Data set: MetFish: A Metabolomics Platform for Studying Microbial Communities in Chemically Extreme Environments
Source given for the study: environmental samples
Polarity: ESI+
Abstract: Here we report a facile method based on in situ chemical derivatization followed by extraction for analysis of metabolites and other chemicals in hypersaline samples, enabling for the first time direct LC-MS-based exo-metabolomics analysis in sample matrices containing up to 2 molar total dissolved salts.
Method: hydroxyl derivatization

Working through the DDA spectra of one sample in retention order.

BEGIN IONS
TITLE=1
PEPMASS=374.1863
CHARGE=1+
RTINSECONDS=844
133.0764 3 C8H9N2+
164.0710 6 C9H10NO2+
173.1077 8 C11H13N2+
185.1077 23 C12H13N2+
188.0708 6 C11H10NO2+
197.1211 2
329.1891 3
330.1364 3
332.1513 4
356.1765 9 C23H22N3O+ (H2O lost)
358.1559 5 C22H20N3O2+ (CH4 lost)
359.1635 18 C22H21N3O2+•
360.1681 2
374.1868 100 C23H24N3O2+ precursor
END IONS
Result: Likely formula C23H23N3O2 ([M+H]+, ion C23H24N3O2+). Confidence 0.77.

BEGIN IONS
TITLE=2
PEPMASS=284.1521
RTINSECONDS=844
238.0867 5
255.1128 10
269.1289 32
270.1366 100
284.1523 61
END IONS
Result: No annotation.

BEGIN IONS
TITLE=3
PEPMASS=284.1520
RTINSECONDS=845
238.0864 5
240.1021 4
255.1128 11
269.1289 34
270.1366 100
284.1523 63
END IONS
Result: No confident match or formula.
